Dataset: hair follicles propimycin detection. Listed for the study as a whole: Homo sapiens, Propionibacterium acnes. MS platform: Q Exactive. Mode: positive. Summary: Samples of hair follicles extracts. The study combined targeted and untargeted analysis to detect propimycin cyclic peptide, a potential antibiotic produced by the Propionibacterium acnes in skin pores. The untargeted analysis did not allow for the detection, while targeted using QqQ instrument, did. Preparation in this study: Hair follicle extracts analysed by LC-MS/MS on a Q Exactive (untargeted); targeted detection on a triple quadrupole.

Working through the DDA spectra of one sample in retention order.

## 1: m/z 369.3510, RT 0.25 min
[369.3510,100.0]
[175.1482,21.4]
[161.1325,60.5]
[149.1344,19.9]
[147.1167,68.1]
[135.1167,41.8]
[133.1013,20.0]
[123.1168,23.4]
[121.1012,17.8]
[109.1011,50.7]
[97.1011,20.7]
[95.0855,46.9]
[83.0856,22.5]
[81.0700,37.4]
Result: Composition C27H45+; not identified further. Likely class: Steroids and steroid derivatives.
Assigned peaks: 369.3510: C27H45+ precursor | 175.1482: C13H19+ | 161.1325: C12H17+ | 147.1167: C11H15+ | 133.1013: C10H13+ | 109.1011: C8H13+ | 97.1011: C7H13+ | 95.0855: C7H11+ | 83.0856: C6H11+ | 81.0700: C6H9+

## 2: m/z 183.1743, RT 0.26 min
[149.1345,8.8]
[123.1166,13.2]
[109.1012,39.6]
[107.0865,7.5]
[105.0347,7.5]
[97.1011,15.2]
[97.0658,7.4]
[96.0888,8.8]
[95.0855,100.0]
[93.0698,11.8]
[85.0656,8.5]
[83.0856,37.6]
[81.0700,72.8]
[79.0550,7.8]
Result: Likely formula C12H22O ([M+H]+, ion C12H23O+).
Assigned peaks: 109.1012: C8H13+ loss of C4H10O | 97.1011: C7H13+ loss of C5H10O | 97.0658: C6H9O+ loss of C6H14 | 95.0855: C7H11+ loss of C5H12O | 93.0698: C7H9+ loss of C5H14O | 85.0656: C5H9O+ loss of C7H14 | 83.0856: C6H11+ | 81.0700: C6H9+ | 79.0550: C6H7+
Possible structures for C12H22O [M+H]+ (probability): Cyclododecanone, O=C1CCCCCCCCCCC1 0.06 | dodec-8-enal, CCCC=CCCCCCCC=O 0.04 | none of these 0.90

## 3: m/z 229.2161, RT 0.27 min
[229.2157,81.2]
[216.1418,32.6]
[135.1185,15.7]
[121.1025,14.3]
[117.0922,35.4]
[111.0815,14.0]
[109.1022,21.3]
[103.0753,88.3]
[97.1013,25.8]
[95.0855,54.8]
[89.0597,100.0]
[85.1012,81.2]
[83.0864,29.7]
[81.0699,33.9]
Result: Likely formula C14H28O2 ([M+H]+, ion C14H29O2+). Likely class: Fatty Acyls.
Assigned peaks: 229.2157: C14H29O2+ precursor | 103.0753: C5H11O2+ | 97.1013: C7H13+ | 95.0855: C7H11+ | 85.1012: C6H13+ | 83.0864: C6H11+ | 81.0699: C6H9+
Possible structures for C14H28O2 [M+H]+ (probability): Ethyl dodecanoate, CCCCCCCCCCCC(=O)OCC 0.08 | Myristic acid, CCCCCCCCCCCCCC(=O)O 0.07 | none of these 0.85

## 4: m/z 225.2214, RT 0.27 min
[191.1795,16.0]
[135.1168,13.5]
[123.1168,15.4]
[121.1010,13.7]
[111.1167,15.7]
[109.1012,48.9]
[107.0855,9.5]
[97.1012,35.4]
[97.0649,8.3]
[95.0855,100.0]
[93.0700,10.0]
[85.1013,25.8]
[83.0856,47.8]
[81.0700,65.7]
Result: Composition C15H29O+; not identified further.
Assigned peaks: 191.1795: C14H23+ loss of CH6O | 111.1167: C8H15+ | 109.1012: C8H13+ | 107.0855: C8H11+ | 97.1012: C7H13+ | 97.0649: C6H9O+ | 95.0855: C7H11+ | 93.0700: C7H9+ | 85.1013: C6H13+ | 83.0856: C6H11+ | 81.0700: C6H9+

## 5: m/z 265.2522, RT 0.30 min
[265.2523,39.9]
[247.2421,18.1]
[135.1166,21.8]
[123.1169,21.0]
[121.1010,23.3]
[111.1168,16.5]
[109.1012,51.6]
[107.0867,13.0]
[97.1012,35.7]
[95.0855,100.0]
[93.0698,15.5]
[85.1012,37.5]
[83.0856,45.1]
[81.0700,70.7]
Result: Composition C18H33O+; not identified further.
Assigned peaks: 265.2523: C18H33O+ precursor | 247.2421: C18H31+ loss of H2O | 111.1168: C8H15+ | 109.1012: C8H13+ | 97.1012: C7H13+ | 95.0855: C7H11+ | 93.0698: C7H9+ | 85.1012: C6H13+ | 83.0856: C6H11+ | 81.0700: C6H9+

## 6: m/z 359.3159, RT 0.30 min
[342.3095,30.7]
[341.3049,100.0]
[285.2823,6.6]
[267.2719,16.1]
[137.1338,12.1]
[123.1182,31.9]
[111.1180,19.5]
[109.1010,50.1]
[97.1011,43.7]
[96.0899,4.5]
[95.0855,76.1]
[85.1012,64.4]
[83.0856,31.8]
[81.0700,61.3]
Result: Tentative: MG 18:0 (C21H42O4, [M+H]+). Compound class: monoacylglycerol.
Assigned peaks: 341.3049: C21H41O3+ loss of H2O | 109.1010: C8H13+ | 97.1011: C7H13+ | 95.0855: C7H11+ | 85.1012: C6H13+ | 83.0856: C6H11+ | 81.0700: C6H9+

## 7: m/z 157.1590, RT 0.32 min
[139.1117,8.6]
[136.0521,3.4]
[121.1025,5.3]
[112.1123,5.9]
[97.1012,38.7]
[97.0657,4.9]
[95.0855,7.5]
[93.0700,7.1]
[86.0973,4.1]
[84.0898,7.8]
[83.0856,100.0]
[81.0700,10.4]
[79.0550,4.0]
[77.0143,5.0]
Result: Likely formula C10H20O ([M+H]+, ion C10H21O+).
Assigned peaks: 97.1012: C7H13+ loss of C3H8O | 95.0855: C7H11+ loss of C3H10O | 83.0856: C6H11+ loss of C4H10O | 81.0700: C6H9+ loss of C4H12O

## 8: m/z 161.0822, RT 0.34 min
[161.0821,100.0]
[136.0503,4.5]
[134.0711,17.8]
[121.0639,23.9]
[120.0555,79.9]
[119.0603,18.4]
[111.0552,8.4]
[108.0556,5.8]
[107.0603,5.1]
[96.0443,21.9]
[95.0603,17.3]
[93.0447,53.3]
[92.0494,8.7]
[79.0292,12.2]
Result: Composition C8H9N4+; not identified further.
Assigned peaks: 161.0821: C8H9N4+ precursor | 134.0711: C7H8N3+ loss of HCN | 121.0639: C6H7N3+• | 120.0555: C6H6N3+ loss of C2H3N | 119.0603: C7H7N2+ loss of CH2N2 | 108.0556: C5H6N3+ loss of C3H3N | 107.0603: C6H7N2+ loss of C2H2N2 | 95.0603: C5H7N2+ loss of C3H2N2 | 93.0447: C5H5N2+ loss of C3H4N2 | 92.0494: C6H6N+ loss of C2H3N3 | 79.0292: C4H3N2+ loss of C4H6N2

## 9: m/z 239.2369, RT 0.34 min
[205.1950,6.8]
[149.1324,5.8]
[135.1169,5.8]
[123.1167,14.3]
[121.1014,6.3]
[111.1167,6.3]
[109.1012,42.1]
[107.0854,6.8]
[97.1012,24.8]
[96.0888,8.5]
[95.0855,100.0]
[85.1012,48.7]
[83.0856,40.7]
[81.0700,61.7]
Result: Composition C16H31O+; not identified further. Likely class: Fatty Acyls.
Assigned peaks: 205.1950: C15H25+ loss of CH6O | 111.1167: C8H15+ | 109.1012: C8H13+ | 107.0854: C8H11+ | 97.1012: C7H13+ | 95.0855: C7H11+ | 85.1012: C6H13+ | 83.0856: C6H11+ | 81.0700: C6H9+

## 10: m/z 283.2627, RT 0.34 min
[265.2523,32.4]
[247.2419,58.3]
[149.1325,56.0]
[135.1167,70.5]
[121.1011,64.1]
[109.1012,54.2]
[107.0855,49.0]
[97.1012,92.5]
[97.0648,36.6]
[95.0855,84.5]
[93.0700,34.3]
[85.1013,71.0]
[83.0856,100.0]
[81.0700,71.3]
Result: Composition C18H35O2+; not identified further.
Assigned peaks: 265.2523: C18H33O+ loss of H2O | 247.2419: C18H31+ loss of 2 H2O | 149.1325: C11H17+ | 109.1012: C8H13+ | 107.0855: C8H11+ | 97.1012: C7H13+ | 97.0648: C6H9O+ | 95.0855: C7H11+ | 93.0700: C7H9+ | 85.1013: C6H13+ | 83.0856: C6H11+ | 81.0700: C6H9+

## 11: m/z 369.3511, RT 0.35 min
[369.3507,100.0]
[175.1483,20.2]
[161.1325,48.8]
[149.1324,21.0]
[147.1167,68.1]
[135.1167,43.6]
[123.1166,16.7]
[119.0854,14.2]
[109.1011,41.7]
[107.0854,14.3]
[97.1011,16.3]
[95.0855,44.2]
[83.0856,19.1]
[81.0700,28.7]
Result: Composition C27H45+; not identified further. Likely class: Steroids and steroid derivatives.
Assigned peaks: 369.3507: C27H45+ precursor | 175.1483: C13H19+ | 161.1325: C12H17+ | 149.1324: C11H17+ | 147.1167: C11H15+ | 119.0854: C9H11+ | 109.1011: C8H13+ | 107.0854: C8H11+ | 97.1011: C7H13+ | 95.0855: C7H11+ | 83.0856: C6H11+ | 81.0700: C6H9+

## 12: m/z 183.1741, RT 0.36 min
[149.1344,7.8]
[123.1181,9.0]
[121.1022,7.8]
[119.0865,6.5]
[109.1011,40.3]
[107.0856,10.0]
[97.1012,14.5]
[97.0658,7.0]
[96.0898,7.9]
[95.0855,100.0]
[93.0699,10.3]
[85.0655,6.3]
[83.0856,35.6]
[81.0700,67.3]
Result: Likely formula C12H22O ([M+H]+, ion C12H23O+).
Assigned peaks: 109.1011: C8H13+ loss of C4H10O | 97.1012: C7H13+ loss of C5H10O | 95.0855: C7H11+ loss of C5H12O | 93.0699: C7H9+ loss of C5H14O | 85.0655: C5H9O+ loss of C7H14 | 83.0856: C6H11+ | 81.0700: C6H9+
Possible structures for C12H22O [M+H]+ (probability): Cyclododecanone, O=C1CCCCCCCCCCC1 0.06 | dodec-8-enal, CCCC=CCCCCCCC=O 0.04 | none of these 0.90

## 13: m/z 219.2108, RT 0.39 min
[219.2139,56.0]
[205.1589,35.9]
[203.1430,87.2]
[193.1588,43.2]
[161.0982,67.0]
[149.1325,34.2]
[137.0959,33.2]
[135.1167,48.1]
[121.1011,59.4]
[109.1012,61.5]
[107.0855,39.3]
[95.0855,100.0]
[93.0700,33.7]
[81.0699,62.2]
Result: Composition C16H27+; not identified further.
Assigned peaks: 149.1325: C11H17+ loss of C5H10 | 109.1012: C8H13+ | 107.0855: C8H11+ | 95.0855: C7H11+ | 93.0700: C7H9+ | 81.0699: C6H9+

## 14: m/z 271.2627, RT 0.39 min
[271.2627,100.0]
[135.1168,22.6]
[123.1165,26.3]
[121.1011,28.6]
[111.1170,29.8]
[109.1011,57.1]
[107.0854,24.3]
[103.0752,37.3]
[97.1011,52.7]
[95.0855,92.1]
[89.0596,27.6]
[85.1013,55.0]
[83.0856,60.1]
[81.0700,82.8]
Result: Likely formula C17H34O2 ([M+H]+, ion C17H35O2+). Likely class: Fatty Acyls.
Assigned peaks: 271.2627: C17H35O2+ precursor | 111.1170: C8H15+ | 109.1011: C8H13+ | 107.0854: C8H11+ | 103.0752: C5H11O2+ | 97.1011: C7H13+ | 95.0855: C7H11+ | 85.1013: C6H13+ | 83.0856: C6H11+ | 81.0700: C6H9+

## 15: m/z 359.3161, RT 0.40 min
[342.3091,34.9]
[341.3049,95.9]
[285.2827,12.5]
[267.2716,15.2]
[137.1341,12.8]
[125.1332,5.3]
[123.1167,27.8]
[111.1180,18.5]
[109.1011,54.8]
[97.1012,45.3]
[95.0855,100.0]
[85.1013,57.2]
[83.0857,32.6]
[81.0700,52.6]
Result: Level 3: C21H42O4 | [M+H]+ | MG 18:0 or isomer. Class: monoacylglycerol.
Assigned peaks: 341.3049: C21H41O3+ loss of H2O | 125.1332: C9H17+ | 109.1011: C8H13+ | 97.1012: C7H13+ | 95.0855: C7H11+ | 85.1013: C6H13+ | 83.0857: C6H11+ | 81.0700: C6H9+

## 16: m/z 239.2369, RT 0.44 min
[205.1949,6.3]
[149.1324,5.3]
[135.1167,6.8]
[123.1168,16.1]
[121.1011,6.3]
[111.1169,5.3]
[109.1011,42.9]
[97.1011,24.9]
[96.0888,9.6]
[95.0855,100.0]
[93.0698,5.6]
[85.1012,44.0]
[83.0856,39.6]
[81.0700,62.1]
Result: Composition C16H31O+; not identified further. Likely class: Fatty Acyls.
Assigned peaks: 205.1949: C15H25+ loss of CH6O | 111.1169: C8H15+ | 109.1011: C8H13+ | 97.1011: C7H13+ | 95.0855: C7H11+ | 93.0698: C7H9+ | 85.1012: C6H13+ | 83.0856: C6H11+ | 81.0700: C6H9+

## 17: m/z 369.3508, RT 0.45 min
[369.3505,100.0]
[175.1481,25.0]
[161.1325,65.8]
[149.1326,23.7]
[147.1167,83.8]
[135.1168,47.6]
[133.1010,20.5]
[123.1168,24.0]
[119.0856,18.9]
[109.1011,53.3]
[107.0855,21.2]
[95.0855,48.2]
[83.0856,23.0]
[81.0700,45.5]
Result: Composition C27H45+; not identified further. Likely class: Steroids and steroid derivatives.
Assigned peaks: 369.3505: C27H45+ precursor | 175.1481: C13H19+ | 161.1325: C12H17+ | 149.1326: C11H17+ | 147.1167: C11H15+ | 133.1010: C10H13+ | 119.0856: C9H11+ | 109.1011: C8H13+ | 107.0855: C8H11+ | 95.0855: C7H11+ | 83.0856: C6H11+ | 81.0700: C6H9+

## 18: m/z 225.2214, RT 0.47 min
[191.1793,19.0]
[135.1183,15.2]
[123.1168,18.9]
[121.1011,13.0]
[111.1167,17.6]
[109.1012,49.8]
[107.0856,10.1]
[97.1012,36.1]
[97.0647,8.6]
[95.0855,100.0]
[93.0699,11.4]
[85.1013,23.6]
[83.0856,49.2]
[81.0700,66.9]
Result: Composition C15H29O+; not identified further.
Assigned peaks: 191.1793: C14H23+ loss of CH6O | 111.1167: C8H15+ | 109.1012: C8H13+ | 107.0856: C8H11+ | 97.1012: C7H13+ | 97.0647: C6H9O+ | 95.0855: C7H11+ | 93.0699: C7H9+ | 85.1013: C6H13+ | 83.0856: C6H11+ | 81.0700: C6H9+

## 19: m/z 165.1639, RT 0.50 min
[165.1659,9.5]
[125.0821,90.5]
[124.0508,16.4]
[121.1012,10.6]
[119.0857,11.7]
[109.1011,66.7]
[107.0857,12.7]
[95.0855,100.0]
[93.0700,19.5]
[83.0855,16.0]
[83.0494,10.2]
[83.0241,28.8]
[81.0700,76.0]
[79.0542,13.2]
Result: Composition C12H21+; not identified further.
Assigned peaks: 109.1011: C8H13+ loss of C4H8 | 107.0857: C8H11+ loss of C4H10 | 95.0855: C7H11+ loss of C5H10 | 93.0700: C7H9+ loss of C5H12 | 83.0855: C6H11+ loss of C6H10 | 81.0700: C6H9+ loss of C6H12 | 79.0542: C6H7+ loss of C6H14

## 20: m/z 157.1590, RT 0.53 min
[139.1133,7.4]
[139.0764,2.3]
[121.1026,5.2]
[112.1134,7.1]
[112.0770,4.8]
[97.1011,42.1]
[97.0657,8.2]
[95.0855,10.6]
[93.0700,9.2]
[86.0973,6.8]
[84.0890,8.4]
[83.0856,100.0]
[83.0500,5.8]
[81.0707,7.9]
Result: Likely formula C10H20O ([M+H]+, ion C10H21O+).
Assigned peaks: 97.1011: C7H13+ loss of C3H8O | 95.0855: C7H11+ loss of C3H10O | 83.0856: C6H11+ loss of C4H10O | 81.0707: C6H9+ loss of C4H12O

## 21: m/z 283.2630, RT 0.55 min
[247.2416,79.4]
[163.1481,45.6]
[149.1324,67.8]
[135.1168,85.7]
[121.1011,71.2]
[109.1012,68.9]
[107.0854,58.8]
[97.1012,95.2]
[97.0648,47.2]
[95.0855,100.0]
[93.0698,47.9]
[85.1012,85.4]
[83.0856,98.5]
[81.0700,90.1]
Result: Tentative: FA 18:1 (C18H34O2, [M+H]+). Class: fatty acid.
Assigned peaks: 247.2416: C18H31+ loss of 2 H2O | 149.1324: C11H17+ | 109.1012: C8H13+ | 107.0854: C8H11+ | 97.1012: C7H13+ | 97.0648: C6H9O+ | 95.0855: C7H11+

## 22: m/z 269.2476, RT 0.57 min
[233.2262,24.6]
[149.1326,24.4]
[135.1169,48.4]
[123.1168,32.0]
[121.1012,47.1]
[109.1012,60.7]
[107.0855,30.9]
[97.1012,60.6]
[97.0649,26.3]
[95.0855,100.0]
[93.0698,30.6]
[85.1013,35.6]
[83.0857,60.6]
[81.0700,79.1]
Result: Likely formula C17H32O2 ([M+H]+, ion C17H33O2+).
Assigned peaks: 233.2262: C17H29+ loss of 2 H2O | 109.1012: C8H13+ | 107.0855: C8H11+ | 97.1012: C7H13+ | 97.0649: C6H9O+ | 95.0855: C7H11+ | 93.0698: C7H9+ | 85.1013: C6H13+ | 83.0857: C6H11+ | 81.0700: C6H9+

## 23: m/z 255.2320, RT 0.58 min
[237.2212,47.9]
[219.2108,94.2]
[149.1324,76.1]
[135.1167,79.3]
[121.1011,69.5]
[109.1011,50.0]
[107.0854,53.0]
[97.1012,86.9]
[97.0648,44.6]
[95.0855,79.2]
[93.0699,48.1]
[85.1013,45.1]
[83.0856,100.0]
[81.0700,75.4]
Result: Composition C16H31O2+; not identified further. Likely class: Fatty Acyls.
Assigned peaks: 237.2212: C16H29O+ loss of H2O | 219.2108: C16H27+ loss of 2 H2O | 109.1011: C8H13+ | 107.0854: C8H11+ | 97.1012: C7H13+ | 97.0648: C6H9O+ | 95.0855: C7H11+ | 93.0699: C7H9+ | 85.1013: C6H13+ | 83.0856: C6H11+ | 81.0700: C6H9+

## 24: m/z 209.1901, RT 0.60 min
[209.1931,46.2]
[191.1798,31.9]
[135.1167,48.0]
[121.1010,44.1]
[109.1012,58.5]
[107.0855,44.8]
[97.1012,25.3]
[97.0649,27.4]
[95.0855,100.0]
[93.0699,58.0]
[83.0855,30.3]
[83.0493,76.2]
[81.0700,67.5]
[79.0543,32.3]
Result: Precursor ion composition C14H25O+; no structure assigned.
Assigned peaks: 191.1798: C14H23+ loss of H2O | 109.1012: C8H13+ | 107.0855: C8H11+ | 97.1012: C7H13+ | 97.0649: C6H9O+ | 95.0855: C7H11+ | 93.0699: C7H9+ | 83.0855: C6H11+ | 83.0493: C5H7O+ | 81.0700: C6H9+ | 79.0543: C6H7+

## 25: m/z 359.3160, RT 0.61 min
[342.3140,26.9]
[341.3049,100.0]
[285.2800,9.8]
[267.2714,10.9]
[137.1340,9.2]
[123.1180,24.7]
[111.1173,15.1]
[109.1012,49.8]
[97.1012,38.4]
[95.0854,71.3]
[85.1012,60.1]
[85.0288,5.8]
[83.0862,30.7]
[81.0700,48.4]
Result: [M+H]+ of C21H42O4. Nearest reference: MG 18:0; the fit is partial. Branching and the place of the chain on the backbone are not determined. Class: monoacylglycerol.
Assigned peaks: 341.3049: C21H41O3+ loss of H2O | 285.2800: C18H37O2+ loss of C3H6O2 | 111.1173: C8H15+ | 109.1012: C8H13+ | 97.1012: C7H13+ | 95.0854: C7H11+ | 85.1012: C6H13+ | 83.0862: C6H11+ | 81.0700: C6H9+

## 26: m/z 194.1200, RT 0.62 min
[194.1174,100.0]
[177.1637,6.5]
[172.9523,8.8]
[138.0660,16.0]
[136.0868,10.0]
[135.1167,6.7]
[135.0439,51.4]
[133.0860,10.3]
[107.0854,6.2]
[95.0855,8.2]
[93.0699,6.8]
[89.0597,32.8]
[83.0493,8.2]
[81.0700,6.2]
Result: Composition C11H16NO2+; not identified further.
Assigned peaks: 194.1174: C11H16NO2+ precursor | 135.0439: C8H7O2+ loss of C3H9N | 107.0854: C8H11+ loss of C3H5NO2 | 95.0855: C7H11+ loss of C4H5NO2 | 93.0699: C7H9+ | 83.0493: C5H7O+ | 81.0700: C6H9+

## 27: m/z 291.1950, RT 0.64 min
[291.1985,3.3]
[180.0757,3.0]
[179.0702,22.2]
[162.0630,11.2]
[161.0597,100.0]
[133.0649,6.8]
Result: Octinoxate, C18H26O3, [M+H]+, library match (level 2). SMILES O=C(C=Cc1ccc(OC)cc1)OCC(CC)CCCC. Belongs to Phenylpropanoids and polyketides / Cinnamic acids and derivatives.
Assigned peaks: 291.1985: C18H27O3+ precursor | 179.0702: C10H11O3+ from *OC(=O)C=Cc1ccc(OC)cc1 | 161.0597: C10H9O2+ from *C(=O)C=Cc1ccc(OC)cc1 | 133.0649: C9H9O+ from *C=Cc1ccc(OC)cc1

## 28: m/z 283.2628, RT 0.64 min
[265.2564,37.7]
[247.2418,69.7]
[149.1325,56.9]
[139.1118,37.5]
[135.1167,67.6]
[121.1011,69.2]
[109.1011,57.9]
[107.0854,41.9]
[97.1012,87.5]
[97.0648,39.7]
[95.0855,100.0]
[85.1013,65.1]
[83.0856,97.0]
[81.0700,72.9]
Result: C18H34O2, [M+H]+: FA 18:1 or an isomer (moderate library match). (fatty acid).
Assigned peaks: 247.2418: C18H31+ loss of 2 H2O | 149.1325: C11H17+ | 139.1118: C9H15O+ | 109.1011: C8H13+ | 107.0854: C8H11+ | 97.1012: C7H13+ | 97.0648: C6H9O+ | 95.0855: C7H11+

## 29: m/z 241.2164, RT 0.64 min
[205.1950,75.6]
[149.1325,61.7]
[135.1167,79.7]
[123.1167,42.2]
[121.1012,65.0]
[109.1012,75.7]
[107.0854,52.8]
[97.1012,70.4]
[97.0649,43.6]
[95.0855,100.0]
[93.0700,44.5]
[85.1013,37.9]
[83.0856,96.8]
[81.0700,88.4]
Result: Level 3: related to the [M+H]+ ion of Lactobacillic acid, CCCCCCC1CC1CCCCCCCCCC(=O)O, with -C4H8 (-56.0626 Da). Likely C15H28O2, observed as [M+H]+.
Assigned peaks: 205.1950: C15H25+ loss of 2 H2O | 109.1012: C8H13+ | 107.0854: C8H11+ | 97.1012: C7H13+ | 97.0649: C6H9O+ | 95.0855: C7H11+ | 93.0700: C7H9+ | 85.1013: C6H13+ | 83.0856: C6H11+ | 81.0700: C6H9+

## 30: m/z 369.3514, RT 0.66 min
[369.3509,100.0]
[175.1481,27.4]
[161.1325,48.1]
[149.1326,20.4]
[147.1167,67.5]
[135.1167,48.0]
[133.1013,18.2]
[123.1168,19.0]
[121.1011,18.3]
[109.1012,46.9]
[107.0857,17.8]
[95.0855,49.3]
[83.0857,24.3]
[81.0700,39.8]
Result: Composition C27H45+; not identified further. Likely class: Steroids and steroid derivatives.
Assigned peaks: 369.3509: C27H45+ precursor | 175.1481: C13H19+ | 161.1325: C12H17+ | 149.1326: C11H17+ | 147.1167: C11H15+ | 133.1013: C10H13+ | 109.1012: C8H13+ | 107.0857: C8H11+ | 95.0855: C7H11+ | 83.0857: C6H11+ | 81.0700: C6H9+

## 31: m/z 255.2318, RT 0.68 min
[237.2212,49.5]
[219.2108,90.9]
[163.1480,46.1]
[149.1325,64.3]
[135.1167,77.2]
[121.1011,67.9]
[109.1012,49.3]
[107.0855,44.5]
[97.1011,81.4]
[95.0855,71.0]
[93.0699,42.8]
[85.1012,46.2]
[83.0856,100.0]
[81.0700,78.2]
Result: Composition C16H31O2+; not identified further. Likely class: Fatty Acyls.
Assigned peaks: 237.2212: C16H29O+ loss of H2O | 219.2108: C16H27+ loss of 2 H2O | 109.1012: C8H13+ | 107.0855: C8H11+ | 97.1011: C7H13+ | 95.0855: C7H11+ | 93.0699: C7H9+ | 85.1012: C6H13+ | 83.0856: C6H11+ | 81.0700: C6H9+

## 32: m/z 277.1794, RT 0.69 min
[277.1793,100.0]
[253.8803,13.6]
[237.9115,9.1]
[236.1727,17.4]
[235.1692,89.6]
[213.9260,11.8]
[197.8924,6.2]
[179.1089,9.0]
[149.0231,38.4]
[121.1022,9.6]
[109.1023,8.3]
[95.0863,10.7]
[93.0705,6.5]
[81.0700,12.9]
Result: Composition C17H25O3+; not identified further.
Assigned peaks: 277.1793: C17H25O3+ precursor | 235.1692: C15H23O2+ loss of C2H2O | 149.0231: C8H5O3+ | 95.0863: C7H11+ | 93.0705: C7H9+ | 81.0700: C6H9+

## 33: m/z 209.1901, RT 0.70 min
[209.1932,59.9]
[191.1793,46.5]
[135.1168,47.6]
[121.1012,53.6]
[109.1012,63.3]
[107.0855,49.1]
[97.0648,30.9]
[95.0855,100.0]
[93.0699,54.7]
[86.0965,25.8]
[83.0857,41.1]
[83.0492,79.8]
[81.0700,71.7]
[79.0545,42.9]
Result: Not annotated.
